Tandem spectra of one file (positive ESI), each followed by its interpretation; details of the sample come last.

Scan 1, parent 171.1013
93.0690	12	C7H9+
99.0430	31	C5H7O2+
101.0227	18	C4H5O3+
107.0843	25
111.0436	22	C6H7O2+
125.0955	14	C8H13O+
131.1069	8
135.0788	7
153.0905	7	C9H13O2+
171.1013	100	C9H15O3+ precursor
-> Likely formula C9H14O3 ([M+H]+, ion C9H15O3+). Retention time: 261 s.

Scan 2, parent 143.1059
83.0846	11	C6H11+
84.0872	9
91.0286	13
97.0643	18	C6H9O+
97.0998	44
99.0826	10
107.0856	25	C8H11+
115.0729	10
125.0960	100	C8H13O+
143.1074	86	C8H15O2+ precursor
-> Likely formula C8H14O2 ([M+H]+, ion C8H15O2+). Retention time: 190 s.
Ranked candidates for C8H14O2 [M+H]+: 9% gamma-Octanolactone, CCCCC1CCC(=O)O1; 4% 3,6-Octanedione, CCC(=O)CCC(=O)CC; 4% 6-methylheptane-2,5-dione, CC(=O)CCC(=O)C(C)C; 3% 3-methylheptane-2,6-dione, CC(=O)CCC(C)C(C)=O; 3% 2,5-Octanedione, CCCC(=O)CCC(C)=O; 77% something else

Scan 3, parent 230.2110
76.0749	28	C3H10NO+
113.0503	2
139.1130	1
143.0835	1
155.1430	3	C10H19O+
172.0943	5
172.1694	3	C10H22NO+
212.1997	14	C13H26NO+
213.1840	6	C13H25O2+
230.2116	100	C13H28NO2+ precursor
-> Likely formula C13H27NO2 ([M+H]+, ion C13H28NO2+). Likely class: Fatty Acyls. Retention time: 303 s.
Ranked candidates for C13H27NO2 [M+H]+: 48% N-(2-hydroxypropyl)decanamide, CCCCCCCCCC(=O)NCC(C)O; 52% something else

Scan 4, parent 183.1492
156.1384	97	C9H18NO+
157.1399	10
183.1491	100	C10H19N2O+ precursor
-> Likely formula C10H18N2O ([M+H]+, ion C10H19N2O+). Retention time: 206 s.

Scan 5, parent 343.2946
240.2320	100	C15H30NO+
241.2342	12
343.2944	19	C19H39N2O3+ precursor
-> Composition C19H39N2O3+; not identified further. Likely class: Carboxylic acids and derivatives. Retention time: 305 s.

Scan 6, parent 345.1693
121.0638	7	C8H9O+
133.0646	17	C9H9O+
137.0590	100	C8H9O2+
138.0632	12
163.0746	33	C10H11O2+
177.0889	13
181.0491	20	C9H9O4+
295.1329	22	C19H19O3+
327.1584	27	C20H23O4+
328.1595	8
-> Composition C20H25O5+; not identified further. Likely class: Dibenzylbutane lignans. Retention time: 201 s.

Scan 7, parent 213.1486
95.0852	13	C7H11+
109.0995	35
111.0801	11	C7H11O+
139.0755	10	C8H11O2+
149.1336	19
151.1477	21	C11H19+
167.1425	25	C11H19O+
195.1382	100	C12H19O2+
196.1409	15
213.1512	12
-> Likely formula C12H20O3 ([M+H]+, ion C12H21O3+). Retention time: 310 s.

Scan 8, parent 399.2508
83.0843	4
101.0950	14	C6H13O+
143.0105	6	C2H8O5P+
199.0719	39	C6H16O5P+
200.0740	4
243.1006	3	C8H20O6P+
299.1613	71	C12H28O6P+
300.1638	13
399.2508	100	C18H40O7P+ precursor
-> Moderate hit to Tri(butoxyethyl)phosphate, CCCCOCCOP(=O)(OCCOCCCC)OCCOCCCC; C18H39O7P as [M+H]+. The formula is firmer than the structure. (Organic acids and derivatives / Organic phosphoric acids and derivatives). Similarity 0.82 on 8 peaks. Retention time: 387 s.

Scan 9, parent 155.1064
85.0276	6	C4H5O2+
93.0695	7	C7H9+
95.0845	54	C7H11+
96.0872	8
99.0799	6	C6H11O+
109.1007	28	C8H13+
113.0575	6
119.0845	10	C9H11+
137.0950	35
155.1065	100	C9H15O2+ precursor
-> Likely formula C9H14O2 ([M+H]+, ion C9H15O2+). Retention time: 232 s.
Ranked candidates for C9H14O2 [M+H]+: 14% 5-pent-1-enyloxolan-2-one, CCCC=CC1CCC(=O)O1; 4% 5-(3-methylbut-1-enyl)oxolan-2-one, CC(C)C=CC1CCC(=O)O1; 82% something else

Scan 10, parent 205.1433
95.0849	4	C7H11+
97.0647	31	C6H9O+
123.0802	9	C8H11O+
141.0904	100	C8H13O2+
142.0937	7
187.1321	20	C10H19O3+
205.1419	9	C10H21O4+ precursor
-> Likely formula C10H20O4 ([M+H]+, ion C10H21O4+). Retention time: 191 s.

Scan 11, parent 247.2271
85.0997	11
89.0596	41
107.0700	100	C4H11O3+
141.1649	5	C10H21+
185.1887	5
247.2258	17	C14H31O3+ precursor
-> Likely formula C14H30O3 ([M+H]+, ion C14H31O3+). Likely class: Organooxygen compounds. Retention time: 371 s.
Ranked candidates for C14H30O3 [M+H]+: 42% 2-(2-decoxyethoxy)ethanol, CCCCCCCCCCOCCOCCO; 58% something else

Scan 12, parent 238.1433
81.0701	2	C6H9+
89.0589	2
178.1221	32	C11H16NO+
179.1245	4
196.1205	2
203.1133	2
219.1346	2
220.1343	3	C13H18NO2+
235.0889	2
238.1438	100	C13H20NO3+ precursor
-> Composition C13H20NO3+; not identified further. Retention time: 285 s.

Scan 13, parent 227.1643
99.0441	17	C5H7O2+
109.0993	21
123.0793	17
125.0950	18	C8H13O+
127.1106	63
151.1108	26	C10H15O+
191.1420	26	C13H19O+
209.1538	100	C13H21O2+
210.1596	18
227.1636	43	C13H23O3+ precursor
-> Likely formula C13H22O3 ([M+H]+, ion C13H23O3+). Retention time: 190 s.

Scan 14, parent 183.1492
156.1381	100	C9H18NO+
157.1402	10
183.1492	90	C10H19N2O+ precursor
-> Likely formula C10H18N2O ([M+H]+, ion C10H19N2O+). Retention time: 208 s.

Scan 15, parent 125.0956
83.0492	10	C5H7O+
90.0183	4
91.0550	10	C7H7+
93.0310	13
95.0844	16
97.0669	15
107.0854	58	C8H11+
120.9861	11
125.0958	100	C8H13O+ precursor
-> Likely formula C8H12O ([M+H]+, ion C8H13O+). Retention time: 166 s.
Ranked candidates for C8H12O [M+H]+: 39% 2-butylfuran, CCCCc1ccco1; 61% something else

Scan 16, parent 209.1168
127.0455	10
127.1105	11
137.0967	12	C9H13O+
168.0774	88	C9H12O3+•
169.0811	14
179.0690	29
187.1491	10
194.0941	100	C11H14O3+•
195.0959	14
209.1167	83	C12H17O3+ precursor
-> Composition C12H17O3+; not identified further. Retention time: 303 s.
Ranked candidates for C12H16O3 [M+H]+: 23% Elemicin, C=CCc1cc(OC)c(OC)c(OC)c1; 13% alpha-Asarone, CC=Cc1cc(OC)c(OC)cc1OC; 11% gamma-Asarone, C=CCc1cc(OC)c(OC)cc1OC; 9% Isoelemicin, CC=Cc1cc(OC)c(OC)c(OC)c1; 8% 1,3,5-trimethoxy-2-prop-2-enylbenzene, C=CCc1c(OC)cc(OC)cc1OC; 36% something else

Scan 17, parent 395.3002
89.0590	51	C4H9O2+
133.0853	77	C6H13O3+
157.1566	20
158.1633	10
177.1117	26	C8H17O4+
201.1835	29
221.1382	10	C10H21O5+
245.2088	13
283.1743	28	C12H27O7+
395.3011	100	C20H43O7+ precursor
-> Likely formula C20H42O7 ([M+H]+, ion C20H43O7+). Likely class: Organooxygen compounds. Retention time: 330 s.
Ranked candidates for C20H42O7 [M+H]+: 27% CCCCCCCCOCCOCCOCCOCCOCCOCCO; 73% something else

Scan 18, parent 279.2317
81.0700	8	C6H9+
95.0852	25	C7H11+
109.1005	14	C8H13+
123.1167	14	C9H15+
137.1315	14	C10H17+
209.1535	9	C13H21O2+
223.0724	4
223.1682	5	C14H23O2+
261.2222	6	C18H29O+
279.2328	100	C18H31O2+ precursor
-> C18H30O2, [M+H]+: FA 18:3 or an isomer (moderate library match). Compound class: fatty acid. Retention time: 371 s.

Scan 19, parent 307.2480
89.0594	54	C4H9O2+
107.0690	6
113.1319	7	C8H17+
133.0854	34	C6H13O3+
151.0967	6	C6H15O4+
157.1582	11	C10H21O+
177.1114	17	C8H17O4+
195.1220	50	C8H19O5+
201.1847	10	C12H25O2+
307.2482	100	C16H35O5+ precursor
-> Composition C16H35O5+; not identified further. Likely class: Organooxygen compounds. Retention time: 324 s.

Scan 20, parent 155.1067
85.0292	4	C4H5O2+
93.0690	8	C7H9+
95.0850	43	C7H11+
99.0784	5
109.1005	24	C8H13+
110.1034	5
113.0583	7
119.0843	11
137.0956	22	C9H13O+
155.1066	100	C9H15O2+ precursor
-> Composition C9H15O2+; not identified further. Retention time: 233 s.

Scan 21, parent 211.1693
95.0842	16
99.0435	51	C5H7O2+
107.0842	24
133.1008	28	C10H13+
135.1162	100	C10H15+
141.0907	23	C8H13O2+
153.1271	22	C10H17O+
175.1476	85	C13H19+
193.1580	57	C13H21O+
211.1690	40	C13H23O2+ precursor
-> Likely formula C13H22O2 ([M+H]+, ion C13H23O2+). Retention time: 251 s.

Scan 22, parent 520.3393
104.1060	20	C5H14NO+
124.9978	5
184.0729	89	C5H15NO4P+
185.0749	4
502.3283	7	C26H49NO6P+
520.3398	100	C26H51NO7P+ precursor
-> Level 3: LPC 18:2 | C26H50NO7P | [M+H]+. Retention time: 357 s.

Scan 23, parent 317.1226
182.0574	17	C9H10O4+•
185.0801	20	C9H13O4+
194.0572	61	C10H10O4+•
197.0806	56	C10H13O4+
209.0801	100	C11H13O4+
227.0909	49	C11H15O5+
251.0899	23	C13H15O5+
263.0915	43	C14H15O5+
281.1013	65	C14H17O6+
299.1118	19	C14H19O7+
-> Composition C14H21O8+; not identified further. Retention time: 162 s.

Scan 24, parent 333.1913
111.0066	13
112.0138	9
129.0176	86	C5H5O4+
157.0482	43
185.0431	16
185.0806	100	C9H13O4+
186.0821	16
231.1233	44	C11H19O5+
232.1241	9
259.1534	25	C13H23O5+
-> Likely formula C16H28O7 ([M+H]+, ion C16H29O7+). Retention time: 353 s.
Ranked candidates for C16H28O7 [M+H]+: 12% CCCCOC(=O)CC(O)(CC(=O)OCCCC)C(=O)OCC (in silico); 5% CCCCOC(=O)CC(O)(CC(=O)OCC)C(=O)OCCCC (in silico); 4% triethyl 2-butoxypropane-1,2,3-tricarboxylate, CCCCOC(CC(=O)OCC)(CC(=O)OCC)C(=O)OCC; 3% CCCCCCOC(=O)CC(O)(CC(=O)OCC)C(=O)OCC; 76% something else

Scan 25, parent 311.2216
125.0946	42
155.1057	45	C9H15O2+
193.1578	37	C13H21O+
211.1684	74	C13H23O2+
212.1734	38
275.2008	100	C18H27O2+
293.2101	88	C18H29O3+
295.1888	39	C17H27O4+
309.1692	50
311.2205	94	C18H31O4+ precursor
-> Composition C18H31O4+; not identified further. Retention time: 246 s.

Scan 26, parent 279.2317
95.0851	45	C7H11+
99.0428	47
107.0837	47
109.1006	68	C8H13+
141.0903	71	C8H13O2+
149.0231	82
203.1794	79	C15H23+
243.2095	100	C18H27+
261.2198	53	C18H29O+
279.2295	49	C18H31O2+ precursor
-> Composition C18H31O2+; not identified further. Retention time: 350 s.

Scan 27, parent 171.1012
85.0633	9
93.0691	9	C7H9+
97.1004	6	C7H13+
99.0432	26	C5H7O2+
101.0216	18
107.0848	21	C8H11+
111.0443	19	C6H7O2+
125.0956	16	C8H13O+
131.1048	10
171.1012	100	C9H15O3+ precursor
-> Likely formula C9H14O3 ([M+H]+, ion C9H15O3+). Retention time: 262 s.

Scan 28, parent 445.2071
193.0848	12	C11H13O3+
199.1098	4
217.1204	4
247.1325	14	C15H19O3+
265.1431	100	C15H21O4+
266.1460	19
-> Level 3: C21H32O10 | [M+H]+ | O(C1CC2(C)COC(C)(C1)C2(O)C=CC(C)=CC(=O)O)C1OC(CO)C(O)C(O)C1O or isomer. Class: Lipids and lipid-like molecules / Prenol lipids. Retention time: 174 s.

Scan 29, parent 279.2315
95.0852	65	C7H11+
99.0435	55	C5H7O2+
133.1004	47	C10H13+
141.0900	48	C8H13O2+
149.0226	54
161.1325	43	C12H17+
187.1459	45
203.1786	100	C15H23+
243.2107	64	C18H27+
261.2214	53	C18H29O+
-> Composition C18H31O2+; not identified further. Retention time: 348 s.

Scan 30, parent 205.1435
95.0856	5	C7H11+
97.0641	42	C6H9O+
123.0795	13	C8H11O+
141.0909	100	C8H13O2+
142.0924	15
187.1318	28	C10H19O3+
188.1354	6
205.1443	8	C10H21O4+ precursor
-> Likely formula C10H20O4 ([M+H]+, ion C10H21O4+). Retention time: 190 s.

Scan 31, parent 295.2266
95.0844	17
105.0689	14	C8H9+
133.1005	13	C10H13+
147.1174	14	C11H15+
161.1319	13	C12H17+
171.1013	16	C9H15O3+
259.2030	20
277.2164	100	C18H29O2+
279.2303	30
295.2256	44	C18H31O3+ precursor
-> Composition C18H31O3+; not identified further. Retention time: 333 s.

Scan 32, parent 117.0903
75.0449	8	C3H7O2+
75.0842	2
87.0443	7	C4H7O2+
89.0605	34	C4H9O2+
90.0656	5
110.0029	3
117.0907	100	C6H13O2+ precursor
-> Likely formula C6H12O2 ([M+H]+, ion C6H13O2+). Likely class: Fatty Acyls. Retention time: 201 s.
Ranked candidates for C6H12O2 [M+H]+: 37% hexanoate, CCCCCC(=O)O; 7% 4-Methylvaleric acid, CC(C)CCC(=O)O; 4% 2-Methylvaleric Acid, CCCC(C)C(=O)O; 3% 2,2-dimethylbutyric acid, CCC(C)(C)C(=O)O; 3% 2-ethylbutyric acid, CCC(CC)C(=O)O; 46% something else

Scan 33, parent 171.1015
95.0852	26	C7H11+
97.0997	55
107.0856	19	C8H11+
109.1009	16	C8H13+
125.0960	100	C8H13O+
135.0796	13	C9H11O+
137.0985	19
153.0907	23	C9H13O2+
155.1068	74
171.1013	36	C9H15O3+ precursor
-> Composition C9H15O3+; not identified further. Retention time: 208 s.

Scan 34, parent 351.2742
89.0588	62	C4H9O2+
113.1318	12	C8H17+
133.0856	49	C6H13O3+
157.1583	19	C10H21O+
177.1126	34	C8H17O4+
195.1241	10
201.1846	33	C12H25O2+
239.1482	49	C10H23O6+
245.2094	9
351.2741	100	C18H39O6+ precursor
-> Likely formula C18H38O6 ([M+H]+, ion C18H39O6+). Likely class: Organooxygen compounds. Retention time: 329 s.
Ranked candidates for C18H38O6 [M+H]+: 27% 3,6,9,12,15-Pentaoxatricosan-1-ol, CCCCCCCCOCCOCCOCCOCCOCCO; 73% something else

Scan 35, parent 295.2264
99.0795	18	C6H11O+
107.0857	17	C8H11+
109.0996	13
179.1398	15
189.1113	16
259.2048	17	C18H27O+
277.2152	100	C18H29O2+
278.2203	25
279.2289	27
295.2258	46	C18H31O3+ precursor
-> Composition C18H31O3+; not identified further. Retention time: 335 s.

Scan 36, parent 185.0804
109.0642	4	C7H9O+
110.0353	3	C6H6O2+•
111.0432	4	C6H7O2+
125.0605	9	C7H9O2+
127.0387	4	C6H7O3+
153.0541	29	C8H9O3+
154.0620	12	C8H10O3+•
166.0923	7
170.0562	7
185.0806	100	C9H13O4+ precursor
-> Likely formula C9H12O4 ([M+H]+, ion C9H13O4+). Retention time: 157 s.
Ranked candidates for C9H12O4 [M+H]+: 45% 3,4,5-Trimethoxyphenol, COc1cc(O)cc(OC)c1OC; 8% 2,4,5-trimethoxyphenol, COc1cc(OC)c(OC)cc1O; 6% 2,4,6-Trimethoxyphenol, COc1cc(OC)c(O)c(OC)c1; 4% 2,3,5-trimethoxyphenol, COc1cc(O)c(OC)c(OC)c1; 37% something else

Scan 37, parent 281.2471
83.0847	32	C6H11+
95.0839	30
97.1004	40	C7H13+
111.1159	47	C8H15+
125.1302	39
133.0983	30
179.1420	30	C12H19O+
245.2261	83	C18H29+
263.2372	100	C18H31O+
264.2391	38
-> Composition C18H33O2+; not identified further. Likely class: Fatty Acyls. Retention time: 389 s.

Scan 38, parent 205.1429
95.0842	4
97.0641	27	C6H9O+
123.0813	8	C8H11O+
141.0908	100	C8H13O2+
142.0939	9
187.1318	29	C10H19O3+
205.1442	9	C10H21O4+ precursor
-> Likely formula C10H20O4 ([M+H]+, ion C10H21O4+). Retention time: 192 s.

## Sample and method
Listed for the study as a whole: Homo sapiens, environmental samples
Instrument: maXis
Study design: Untargeted MS/MS of swabs from human skin (hand) and from surfaces in their homes (walls and floors of living room, bedroom, kitchen, bathroom) in Amazon cities. The design allows comparing body skin with house surfaces and surfaces between rooms and cities.
Preparation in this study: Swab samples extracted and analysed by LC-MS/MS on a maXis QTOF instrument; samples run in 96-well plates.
Material: house floor surface
Title: Amazon skin and environmental samples
Accession: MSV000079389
